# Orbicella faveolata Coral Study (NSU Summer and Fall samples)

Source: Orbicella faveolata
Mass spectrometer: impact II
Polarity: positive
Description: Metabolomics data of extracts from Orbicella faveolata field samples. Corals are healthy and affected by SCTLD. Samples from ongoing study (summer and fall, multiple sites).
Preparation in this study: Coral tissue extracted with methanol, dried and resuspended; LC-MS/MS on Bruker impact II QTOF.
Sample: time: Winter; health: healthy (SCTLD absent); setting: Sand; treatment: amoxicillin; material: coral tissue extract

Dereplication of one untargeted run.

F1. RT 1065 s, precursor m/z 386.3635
{"m_z": [386.364,384.385,368.352,157.177,156.175,117.074,116.071,105.072,74.061], "intensity": [123,63,77,41,140,70,1000,49,41], "label": ["precursor","","C23H46NO2+ (loss of H2O)","","C10H22N+","","C5H10NO2+","","C3H8NO+"]}
ID: C23H48NO3+; most likely C23H47NO3 as [M+H]+. No structure assigned.

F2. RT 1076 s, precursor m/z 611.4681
{"m_z": [611.465,335.258,333.242,259.205,161.134,159.118,145.103,135.117,133.102,121.101,119.086,109.101,107.085,105.070,95.086,93.070,81.070,79.055], "intensity": [1000,208,239,147,196,117,128,129,133,174,121,120,146,129,202,153,162,122], "label": ["precursor","C21H35O3+","C21H33O3+","C18H27O+","C12H17+","C12H15+","","C10H15+","C10H13+","C9H13+","C9H11+","C8H13+","C8H11+","C8H9+","C7H11+","C7H9+","C6H9+","C6H7+"]}
ID: C39H63O5+; most likely C39H62O5 as [M+H]+. No structure assigned. Likely class: Glycerolipids.

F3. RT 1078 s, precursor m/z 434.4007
{"m_z": [434.399,416.387,202.217,185.209,184.206,105.070,97.102,93.070], "intensity": [467,105,172,93,1000,54,63,67], "label": ["precursor","","C12H28NO+","","C12H26N+","C8H9+","C7H13+","C7H9+"]}
ID: Tentative composition C28H52NO2+.

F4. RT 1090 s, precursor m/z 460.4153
{"m_z": [460.414,442.402,174.186,157.178,156.175,97.101,95.086,91.054,83.086], "intensity": [343,59,154,99,1000,38,61,46,72], "label": ["precursor","","C10H24NO+","","C10H22N+","","C7H11+","C7H7+","C6H11+"]}
ID: Tentative composition C30H54NO2+.

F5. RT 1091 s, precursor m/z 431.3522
{"m_z": [431.351,414.345,413.341,395.330,191.107,184.206,175.112,173.097,149.096,145.101,133.101,121.101,109.102,107.085,95.086,93.070,81.070,79.054], "intensity": [1000,88,285,172,126,92,113,124,81,99,109,80,114,137,261,113,185,91], "label": ["precursor","","C28H45O2+ (loss of H2O)","C28H43O+ (loss of 2 H2O)","C12H15O2+","","C12H15O+","C12H13O+","C10H13O+","C11H13+","C10H13+","C9H13+","C8H13+","C8H11+","C7H11+","C7H9+","C6H9+","C6H7+"]}
ID: C28H47O3+; most likely C28H46O3 as [M+H]+. No structure assigned.
Candidates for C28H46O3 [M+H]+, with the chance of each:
  CCC1(O)CCC2(C)C(=CC(=O)C3C2CCC2(C)C(C(C)CCC(C)(C)O)CCC32)C1 (0.08)
  CC(CO)CCCC(C)C1CCC2(C)C3C(=O)C=C4CC(O)CCC4(C)C3CCC12C (0.05)
  CC(C)C(C)CCC(C)C1CCC2C1(C)CCC1C23C=CC2(CC(O)CCC12C)OO3 (0.03)
  other (0.84)

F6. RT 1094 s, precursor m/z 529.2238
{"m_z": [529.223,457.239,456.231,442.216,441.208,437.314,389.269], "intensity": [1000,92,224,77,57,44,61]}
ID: No confident match or formula.

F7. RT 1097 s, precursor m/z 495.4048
{"m_z": [478.398,477.393,445.367,177.092,151.076,140.080,139.076,137.096,137.060,127.076,125.060,123.080,109.103,109.065,83.086,81.070,69.070], "intensity": [289,1000,144,67,62,54,445,43,48,148,129,65,39,67,46,44,39], "label": ["","C30H53O4+ (loss of H2O)","C29H49O3+ (loss of CH6O2)","C11H13O2+","C9H11O2+","","C8H11O2+","C9H13O+","C8H9O2+","C7H11O2+","C7H9O2+","C8H11O+","","C7H9O+","C6H11+","C6H9+",""]}
ID: C30H55O5+; most likely C30H54O5 as [M+H]+. No structure assigned.

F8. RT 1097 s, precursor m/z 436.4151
{"m_z": [436.416,419.406,418.403,344.282,202.217,185.211,184.206,174.185,157.179,156.175,97.101,83.086,81.070], "intensity": [469,56,134,67,66,55,399,128,75,1000,45,85,45], "label": ["precursor","","","","C12H28NO+","","C12H26N+","C10H24NO+","","C10H22N+","C7H13+","C6H11+","C6H9+"]}
ID: Composition C28H54NO2+; not identified further.
